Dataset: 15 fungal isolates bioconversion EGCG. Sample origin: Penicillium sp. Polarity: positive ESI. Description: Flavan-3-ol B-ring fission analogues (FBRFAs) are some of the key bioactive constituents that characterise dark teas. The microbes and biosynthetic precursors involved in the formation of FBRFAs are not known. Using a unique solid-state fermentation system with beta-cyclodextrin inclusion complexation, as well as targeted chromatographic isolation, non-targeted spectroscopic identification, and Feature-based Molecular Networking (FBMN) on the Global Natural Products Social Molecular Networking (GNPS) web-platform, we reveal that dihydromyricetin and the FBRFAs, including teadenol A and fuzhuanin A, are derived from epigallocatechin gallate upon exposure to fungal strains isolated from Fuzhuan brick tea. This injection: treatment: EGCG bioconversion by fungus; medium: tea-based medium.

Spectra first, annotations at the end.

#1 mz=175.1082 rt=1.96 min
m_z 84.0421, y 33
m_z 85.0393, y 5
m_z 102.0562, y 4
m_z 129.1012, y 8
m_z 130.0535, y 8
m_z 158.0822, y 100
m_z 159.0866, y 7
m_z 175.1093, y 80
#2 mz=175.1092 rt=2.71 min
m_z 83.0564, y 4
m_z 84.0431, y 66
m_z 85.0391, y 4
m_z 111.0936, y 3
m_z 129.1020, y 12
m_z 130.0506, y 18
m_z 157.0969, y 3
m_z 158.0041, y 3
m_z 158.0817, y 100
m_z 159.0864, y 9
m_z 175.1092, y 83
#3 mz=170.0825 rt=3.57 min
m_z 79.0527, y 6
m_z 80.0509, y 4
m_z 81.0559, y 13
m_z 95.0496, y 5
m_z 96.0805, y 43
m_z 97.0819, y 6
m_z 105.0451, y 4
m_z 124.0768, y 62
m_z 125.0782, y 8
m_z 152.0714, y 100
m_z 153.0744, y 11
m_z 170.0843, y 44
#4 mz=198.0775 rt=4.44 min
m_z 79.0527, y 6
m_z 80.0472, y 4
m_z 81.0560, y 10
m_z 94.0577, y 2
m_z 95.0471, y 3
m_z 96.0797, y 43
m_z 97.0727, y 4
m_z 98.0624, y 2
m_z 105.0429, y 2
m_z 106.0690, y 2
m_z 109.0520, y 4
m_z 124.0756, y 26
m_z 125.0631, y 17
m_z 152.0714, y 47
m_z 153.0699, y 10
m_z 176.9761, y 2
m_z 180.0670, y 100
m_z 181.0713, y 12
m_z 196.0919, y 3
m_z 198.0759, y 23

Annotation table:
1 (175.1082): Neutral formula C7H14N2O3 ([M+H]+); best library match Theanine, SMILES CCNC(=O)CCC(N)C(=O)O. The spectrum does not separate it from N-Alpha-Acetyl-Ornithine (CC(=O)NC(CCCN)C(=O)O). Compound class: Organic acids and derivatives > Carboxylic acids and derivatives.
Assigned peaks: 129.1012 C6H13N2O+ (CH2O2 lost); 158.0822 C7H12NO3+ (NH3 lost); 175.1093 C7H15N2O3+ precursor
2 (175.1092): [M+H]+ of Theanine (C7H14N2O3); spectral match. CCNC(=O)CCC(N)C(=O)O Ambiguous: N-Alpha-Acetyl-Ornithine (CC(=O)NC(CCCN)C(=O)O) fits too. (Carboxylic acids and derivatives).
Assigned peaks: 84.0431 C4H6NO+ (C3H9NO2 lost); 129.1020 C6H13N2O+ (CH2O2 lost); 130.0506 C5H8NO3+ (C2H7N lost); 158.0817 C7H12NO3+ (NH3 lost); 175.1092 C7H15N2O3+ precursor
3 (170.0825): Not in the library, but it fragments like 4-Aminophenylacetic acid (Nc1ccc(CC(=O)O)cc1) offset by +18.0106 = +H2O. 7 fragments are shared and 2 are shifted. That gives C8H12NO3+. The scaffold is a hypothesis.
Assigned peaks: 79.0527 C6H7+ (C2H5NO3 lost); 80.0509 C5H6N+ (C3H6O3 lost); 95.0496 C6H7O+ (C2H5NO2 lost); 96.0805 C6H10N+ (C2H2O3 lost); 124.0768 C7H10NO+ (CH2O2 lost); 152.0714 C8H10NO2+ (H2O lost)
4 (198.0775): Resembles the [M+H]+ spectrum of 4-Aminophenylacetic acid (Nc1ccc(CC(=O)O)cc1, m/z 152.0706); the precursor differs by +CH2O2. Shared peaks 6, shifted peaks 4. Ion C9H12NO4+, neutral C9H11NO4. The scaffold is a hypothesis.
Assigned peaks: 79.0527 C6H7+; 96.0797 C6H10N+; 124.0756 C7H10NO+ (C2H2O3 lost); 152.0714 C8H10NO2+ (CH2O2 lost); 180.0670 C9H10NO3+ (H2O lost); 198.0759 C9H12NO4+ precursor
